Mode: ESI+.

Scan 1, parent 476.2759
335.2574 100 C21H35O3+
105.0701 80 C8H9+
368.2212 35
67.0549 26 C5H7+
81.0704 23 C6H9+
95.0859 19 C7H11+
79.0548 16 C6H7+
242.1173 15 C15H16NO2+
396.2529 15 C18H39NO6P+
93.0702 13 C7H9+
69.0706 7 C5H9+
55.0550 6 C4H7+
107.0857 6 C8H11+
336.2608 6
458.2527 6
91.0547 6 C7H7+
109.1014 6 C8H13+
57.0342 5 C3H5O+
Which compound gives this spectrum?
lysophosphatidylethanolamine; LPE 18:3; C23H42NO7P; [M+H]+. Double-bond position and branching are not determined. Energy setting: 27.5.

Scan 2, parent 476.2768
335.2576 100 C21H35O3+
62.0608 35 C2H8NO+
67.0550 26 C5H7+
81.0704 24 C6H9+
304.2632 19 C20H34NO+
95.0859 19 C7H11+
93.0703 18 C7H9+
79.0548 17 C6H7+
107.0858 10 C8H11+
91.0547 9 C7H7+
98.9846 9 H4O4P+
105.0701 9 C8H9+
458.2663 8 C23H41NO6P+
69.0706 8 C5H9+
55.0551 8 C4H7+
121.1012 7 C9H13+
109.1015 7 C8H13+
261.2206 7 C18H29O+
Identity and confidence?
Lipid: LPE 18:3 (C23H42NO7P, [M+H]+). Double-bond position and branching are not determined. Energy setting: 27.5.

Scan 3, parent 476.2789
265.1217 100 C18H17O2+
476.2796 63 C30H38NO4+ (precursor)
210.1848 46 C13H24NO+
155.1428 32 C10H19O+
56.0503 29 C3H6N+
419.2575 24 C28H35O3+
71.0861 18 C5H11+
95.0859 18 C7H11+
81.0704 17 C6H9+
57.0706 16 C4H9+
265.0870 16 C17H13O3+
322.1430 15 C20H20NO3+
85.1016 11 C6H13+
238.1797 8 C14H24NO2+
67.0548 8 C5H7+
84.0450 7 C4H6NO+
235.0747 6 C16H11O2+
234.1036 6
Which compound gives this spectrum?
Tentative composition C30H38NO4+. Confidence 0.50. Energy setting: 27.5.

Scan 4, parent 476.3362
476.3362 100 C28H46NO5+ (precursor)
360.3255 12 C24H42NO+
430.3308 6 C27H44NO3+
248.2006 6 C16H26NO+
432.3463 5 C27H46NO3+
135.0677 3 C8H9NO+•
260.2002 3 C17H26NO+
318.2051 3
386.3415 2 C26H44NO+
148.0754 2 C9H10NO+
274.2159 2 C18H28NO+
364.2115 1 C20H30NO5+
120.0444 1 C7H6NO+
106.0654 1 C7H8N+
120.0807 1 C8H10N+
361.3284 1
105.0701 1 C8H9+
121.0286 1 C7H5O2+
Which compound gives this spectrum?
Ion formula C28H46NO5+; adduct and structure open. Confidence 0.92. Energy setting: 27.5.

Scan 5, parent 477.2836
459.2732 100 C27H39O6+
477.2841 84 C27H41O7+ (precursor)
81.0340 75 C5H5O+
385.2366 65 C24H33O4+
79.0548 65 C6H7+
67.0549 55 C5H7+
91.0546 54 C7H7+
81.0704 52 C6H9+
55.0550 49 C4H7+
367.2264 44 C24H31O3+
193.1222 42 C12H17O2+
105.0701 41 C8H9+
97.1015 41 C7H13+
267.1586 39 C15H23O4+
83.0861 36 C6H11+
93.0702 33 C7H9+
95.0495 32 C6H7O+
125.0961 31 C8H13O+
Best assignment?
Ion formula C27H41O7+; adduct and structure open. Confidence 0.95. Energy setting: 27.5.

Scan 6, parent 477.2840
459.2732 100 C27H39O6+
385.2361 59
477.2842 54 C27H41O7+ (precursor)
79.0548 48 C6H7+
81.0341 46 C5H5O+
55.0550 43 C4H7+
67.0550 40 C5H7+
267.1588 40 C15H23O4+
97.1015 36 C7H13+
91.0546 36 C7H7+
81.0704 35 C6H9+
367.2265 32 C24H31O3+
93.0703 30 C7H9+
125.0962 29 C8H13O+
95.0495 25 C6H7O+
121.0648 25 C8H9O+
105.0704 25 C8H9+
83.0859 24 C6H11+
Best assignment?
Ion formula C27H41O7+; adduct and structure open. Confidence 0.95. Energy setting: 27.5.

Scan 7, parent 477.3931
279.2314 100 C18H31O2+
71.0862 45 C5H11+
95.0859 42 C7H11+
155.1428 40 C10H19O+
81.0704 39 C6H9+
57.0706 37 C4H9+
85.1017 22 C6H13+
67.0549 21 C5H7+
261.2210 20 C18H29O+
251.2364 15 C17H31O+
79.0548 15 C6H7+
69.0705 15 C5H9+
93.0702 13 C7H9+
235.1686 12 C15H23O2+
199.1690 10 C12H23O2+
55.0550 9 C4H7+
107.0858 9 C8H11+
221.1897 9 C15H25O+
Best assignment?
Ion formula C30H53O4+; adduct and structure open. Confidence 0.94. Energy setting: 27.5.

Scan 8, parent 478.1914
182.0810 100 C9H12NO3+
136.0755 77 C8H10NO+
165.0545 54 C9H9O3+
123.0441 31 C7H7O2+
119.0493 23 C8H7O+
91.0546 16 C7H7+
147.0437 14 C9H7O2+
137.0597 12 C8H9O2+
85.0288 8 C4H5O2+
95.0496 7 C6H7O+
152.0707 6 C8H10NO2+
108.0810 6 C7H10N+
332.1337 6 C14H22NO8+
154.0856 5 C8H12NO2+
163.0390 4 C9H7O3+
69.0342 3
97.0288 3
127.0391 3
What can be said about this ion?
Tentative composition C20H32NO12+. Confidence 0.74. Energy setting: 27.5.

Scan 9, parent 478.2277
115.0391 100 C5H7O3+
133.0494 98 C5H9O4+
69.0342 79 C4H5O+
97.0288 77 C5H5O2+
85.0289 64 C4H5O2+
87.0445 63 C4H7O2+
121.1012 40 C9H13+
317.0649 30
57.0343 24 C3H5O+
93.0703 24 C7H9+
167.1068 14 C10H15O2+
139.1116 9 C9H15O+
127.0391 9 C6H7O3+
281.1378 8 C15H21O5+
145.0493 8 C6H9O4+
79.0548 8 C6H7+
332.0839 7
107.0859 7 C8H11+
Which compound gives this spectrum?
C21H36NO11+; most likely C21H32O11 as [M+NH4]+. No structure assigned. Confidence 0.95. Energy setting: 27.5.

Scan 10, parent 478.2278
93.0703 100 C7H9+
135.1167 84 C10H15+
107.0858 65 C8H11+
79.0548 27 C6H7+
105.0338 23 C7H5O+
91.0546 18 C7H7+
81.0704 11 C6H9+
95.0495 9 C6H7O+
85.0289 8 C4H5O2+
460.2769 8
106.0369 7
127.0389 6 C6H7O3+
386.2407 6
55.0550 6 C4H7+
105.0701 6 C8H9+
67.0549 5 C5H7+
357.1311 5
81.0339 5 C5H5O+
Identity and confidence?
C21H36NO11+; most likely C21H32O11 as [M+NH4]+. No structure assigned. Confidence 0.98. Energy setting: 27.5.

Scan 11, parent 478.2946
263.1062 100 C18H15O2+
248.0827 51 C17H12O2+•
232.0881 31 C17H12O+•
460.2839 31 C30H38NO3+
233.0593 31 C16H9O2+
290.1169 23 C19H16NO2+
198.1850 10 C12H24NO+
274.0858 9
217.0643 8 C16H9O+
478.2942 7 C30H40NO4+ (precursor)
105.0702 5 C8H9+
205.0644 4 C15H9O+
68.0502 4 C4H6N+
289.1221 4
274.1219 3
219.0802 3
233.0934 3
306.1481 3
What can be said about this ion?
Tentative composition C30H40NO4+. Confidence 0.65. Energy setting: 27.5.

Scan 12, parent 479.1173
317.0649 100 C16H13O7+
302.0415 24 C15H10O7+•
274.0466 9
85.0289 4 C4H5O2+
318.0684 4
153.0179 2 C7H5O4+
285.0392 2 C15H9O6+
97.0287 1 C5H5O2+
69.0342 1
229.0494 1 C13H9O4+
303.0460 1
What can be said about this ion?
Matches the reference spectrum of Isorhamnetin-3-O-glucoside. Formula C22H22O12, ion [M+H]+, structure OCC1OC(Oc2c(-c3ccc(O)c(OC)c3)oc3cc(O)cc(O)c3c2=O)C(O)C(O)C1O. Isomers are not excluded. Belongs to Phenylpropanoids and polyketides > Flavonoids. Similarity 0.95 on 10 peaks. Energy setting: 27.5.

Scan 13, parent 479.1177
317.0650 100 C16H13O7+
302.0416 12 C15H10O7+•
61.0292 7
153.0179 7 C7H5O4+
85.0289 6 C4H5O2+
274.0468 5
285.0390 5 C15H9O6+
91.0394 4
229.0492 4 C13H9O4+
97.0288 3 C5H5O2+
318.0681 3
257.0442 3 C14H9O5+
73.0291 2
246.0517 2
273.0384 1
245.0443 1
69.0342 1
228.0416 1
Best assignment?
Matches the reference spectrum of Isorhamnetin-3-O-glucoside. Formula C22H22O12, ion [M+H]+, structure COc1cc(-c2oc3cc(O)cc(O)c3c(=O)c2OC2OC(CO)C(O)C(O)C2O)ccc1O. Stereochemistry is not determined. Class: Phenylpropanoids and polyketides > Flavonoids. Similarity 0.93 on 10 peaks. Energy setting: 27.5.

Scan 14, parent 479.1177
317.0650 100 C16H13O7+
302.0415 34 C15H10O7+•
479.1176 15 C22H23O12+ (precursor)
274.0467 12 C14H10O6+•
318.0685 5
303.0449 2
169.0128 2
Identity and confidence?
Ion formula C22H23O12+; adduct and structure open. Likely class: Flavonoids. Confidence 1.00. Energy setting: 27.5.

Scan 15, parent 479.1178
317.0651 100 C16H13O7+
85.0289 6 C4H5O2+
61.0292 5 C2H5O2+
167.0338 4 C8H7O4+
243.0650 4
274.0473 3
318.0690 3
97.0287 3
91.0395 3
137.0231 3
302.0413 2
271.0598 2
179.0335 2
215.0699 1
69.0342 1
73.0291 1
123.0442 1
121.0283 1
Which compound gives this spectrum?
Ion formula C22H23O12+; adduct and structure open. Likely class: Flavonoids. Confidence 1.00. Energy setting: 27.5.

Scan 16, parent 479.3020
121.0285 100 C7H5O2+
479.2991 76 C27H43O7+ (precursor)
81.0704 66 C6H9+
67.0549 52 C5H7+
93.0703 46 C7H9+
79.0548 43 C6H7+
240.1018 38
91.0546 37 C7H7+
211.1325 32 C12H19O3+
81.0341 31 C5H5O+
193.1223 30 C12H17O2+
105.0338 28 C7H5O+
95.0496 24 C6H7O+
105.0701 22 C8H9+
107.0859 21 C8H11+
95.0859 20 C7H11+
121.1013 19 C9H13+
83.0861 17 C6H11+
Identity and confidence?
Ion formula C27H43O7+; adduct and structure open. Confidence 0.93. Energy setting: 27.5.

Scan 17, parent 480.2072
121.0649 100 C8H9O+
138.0912 35 C8H12NO+
93.0704 5 C7H9+
103.0546 3
163.0390 3
91.0547 2
198.9854 1
95.0494 1
152.0706 1
85.0289 1
122.0684 1
Which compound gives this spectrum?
Tentative composition C20H34NO12+. Confidence 0.77. Energy setting: 27.5.

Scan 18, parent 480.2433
137.1323 100 C10H17+
95.0859 35 C7H11+
81.0704 29 C6H9+
197.1534 25 C12H21O2+
105.0185 3
57.0707 3
67.0549 3
85.0289 3
138.1356 2
127.0389 2
109.1014 2
69.0706 2
87.0080 1
249.0603 1
97.0289 1
145.0494 1
What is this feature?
C21H38NO11+; most likely C21H34O11 as [M+NH4]+. No structure assigned. Confidence 0.99. Energy setting: 27.5.

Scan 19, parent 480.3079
339.2889 100 C21H39O3+
121.0648 40 C8H9O+
360.3253 22
69.0705 20 C5H9+
93.0703 13 C7H9+
83.0861 13 C6H11+
55.0550 12 C4H7+
81.0704 11 C6H9+
95.0859 11 C7H11+
67.0549 9 C5H7+
57.0343 7 C3H5O+
97.1014 7 C7H13+
57.0707 5 C4H9+
103.0544 5 C8H7+
91.0547 5 C7H7+
121.1012 5 C9H13+
109.1014 4 C8H13+
340.2921 4
What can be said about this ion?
[M+H]+ of LPE 18:1, C23H46NO7P (rule-based lipid annotation). The chain is known only by its carbons and double bonds. Energy setting: 27.5.

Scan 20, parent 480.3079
339.2889 100 C21H39O3+
62.0608 27 C2H8NO+
121.0648 19 C8H9O+
69.0705 15 C5H9+
308.2944 14 C20H38NO+
95.0860 11 C7H11+
55.0551 10 C4H7+
360.3260 10
83.0861 10 C6H11+
81.0705 10 C6H9+
67.0549 9 C5H7+
93.0703 9 C7H9+
155.0103 7 C3H8O5P+
318.2421 6 C20H32NO2+
97.1016 6 C7H13+
98.9845 6 H4O4P+
121.1014 6 C9H13+
57.0707 5 C4H9+
What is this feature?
Fragments are those of a lysophosphatidylethanolamine. Mass fits LPE 18:1, C23H46NO7P, as [M+H]+. The chain is known only by its carbons and double bonds. Energy setting: 27.5.

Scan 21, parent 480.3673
310.2007 100 C17H28NO4+
282.2058 47 C16H28NO3+
236.2005 44 C15H26NO+
110.0602 41 C6H8NO+
480.3673 31 C28H50NO5+ (precursor)
82.0657 27 C5H8N+
156.0653 26 C7H10NO3+
71.0862 22 C5H11+
95.0859 16 C7H11+
81.0704 14 C6H9+
326.2318 14 C18H32NO4+
128.0706 14 C6H10NO2+
57.0706 13 C4H9+
85.1016 11 C6H13+
308.2214 8 C18H30NO3+
67.0549 7 C5H7+
87.0444 7 C4H7O2+
155.1429 7 C10H19O+
Best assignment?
Ion formula C28H50NO5+; adduct and structure open. Confidence 0.97. Energy setting: 27.5.

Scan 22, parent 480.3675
310.2006 100 C17H28NO4+
282.2060 58 C16H28NO3+
110.0602 48 C6H8NO+
236.2003 46 C15H26NO+
480.3681 38 C28H50NO5+ (precursor)
82.0657 28 C5H8N+
156.0653 28 C7H10NO3+
71.0862 27 C5H11+
95.0860 21 C7H11+
57.0706 18 C4H9+
326.2324 17 C18H32NO4+
128.0707 17 C6H10NO2+
81.0704 16 C6H9+
361.3102 13 C24H41O2+
85.1016 12 C6H13+
238.2159 11 C15H28NO+
308.2222 11 C18H30NO3+
155.1428 8 C10H19O+
Identity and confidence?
Ion formula C28H50NO5+; adduct and structure open. Confidence 0.97. Energy setting: 27.5.

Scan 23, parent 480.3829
121.0648 100 C8H9O+
480.3830 75 C32H50NO2+ (precursor)
360.3254 56 C24H42NO+
93.0703 17 C7H9+
103.0545 13 C8H7+
91.0546 12 C7H7+
339.2886 6
248.2009 6 C16H26NO+
95.0495 5 C6H7O+
361.3286 2
53.0393 2
122.0683 2
69.0707 1
55.0550 1
81.0704 1
95.0859 1
260.2014 1
What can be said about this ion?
Tentative composition C32H50NO2+. Confidence 0.61. Energy setting: 27.5.

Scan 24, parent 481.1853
463.1744 100 C27H27O7+
306.0518 21 C18H10O5+•
351.0494 11 C19H11O7+
419.1848 9 C26H27O5+
153.0180 8 C7H5O4+
323.0545 6 C18H11O6+
353.0650 6 C19H13O7+
277.0493 5 C17H9O4+
435.1800 4 C26H27O6+
322.0469 4
464.1785 4
295.0597 4 C17H11O5+
293.0439 4
481.1796 4
307.0584 3
350.0413 3
199.0388 3
67.0549 2
What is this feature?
Tentative composition C27H29O8+. Confidence 0.87. Energy setting: 27.5.

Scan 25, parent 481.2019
182.0809 100 C9H12NO3+
85.0289 100 C4H5O2+
140.0704 70 C7H10NO2+
206.0809 51 C11H12NO3+
97.0287 37 C5H5O2+
145.0493 36 C6H9O4+
302.1230 31 C13H20NO7+
127.0389 24 C6H7O3+
163.0597 19 C6H11O5+
178.0860 17 C10H12NO2+
164.0704 17 C9H10NO2+
69.0342 15 C4H5O+
136.0755 14 C8H10NO+
248.0912 13 C13H14NO4+
152.0704 12 C8H10NO2+
109.0286 11 C6H5O2+
284.1133 11 C13H18NO6+
81.0340 10 C5H5O+
Identity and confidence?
C19H33N2O12+; most likely C19H29NO12 as [M+NH4]+. No structure assigned. Confidence 0.96. Energy setting: 27.5.

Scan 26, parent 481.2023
85.0289 100 C4H5O2+
182.0810 100 C9H12NO3+
140.0704 71 C7H10NO2+
206.0809 54 C11H12NO3+
145.0493 40 C6H9O4+
97.0288 33 C5H5O2+
302.1227 29 C13H20NO7+
127.0390 27 C6H7O3+
164.0705 18 C9H10NO2+
178.0862 16 C10H12NO2+
163.0598 15 C6H11O5+
109.0285 13 C6H5O2+
248.0912 13 C13H14NO4+
69.0342 12 C4H5O+
152.0704 11 C8H10NO2+
284.1122 11 C13H18NO6+
136.0755 11 C8H10NO+
81.0340 8 C5H5O+
Which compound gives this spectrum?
C19H33N2O12+; most likely C19H29NO12 as [M+NH4]+. No structure assigned. Confidence 0.96. Energy setting: 27.5.

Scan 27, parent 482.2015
105.0701 100 C8H9+
122.0965 54
79.0548 2
103.0543 2
146.0599 2
163.0388 2
188.0705 1
106.0735 1
95.0495 1
Annotation?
Level 4: C23H32NO10+. Energy setting: 27.5.

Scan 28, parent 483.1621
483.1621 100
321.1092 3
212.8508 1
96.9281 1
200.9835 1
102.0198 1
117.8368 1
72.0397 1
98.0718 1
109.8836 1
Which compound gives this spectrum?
Unknown. Energy setting: 27.5.

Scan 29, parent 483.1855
291.1222 100 C16H19O5+
215.0700 78 C13H11O3+
97.0651 76 C6H9O+
173.0232 58
163.0388 54 C9H7O3+
259.0962 31 C15H15O4+
161.0231 22 C9H5O3+
69.0706 20 C5H9+
273.1117 20 C16H17O4+
241.0856 15 C15H13O3+
79.0548 11 C6H7+
159.0439 8 C10H7O2+
135.0440 7 C8H7O2+
191.0336 6 C10H7O4+
145.0282 5 C9H5O2+
185.0597 4 C12H9O2+
117.0337 3
57.0342 3
What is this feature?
C23H31O11+; most likely C23H30O11 as [M+H]+. No structure assigned. Confidence 0.92. Energy setting: 27.5.

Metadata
Organism listed for the study: Houttuynia cordata
MS platform: Q Exactive
Project: Reference metabolome of Houttuynia cordata, several tissues, redundant spectra removed
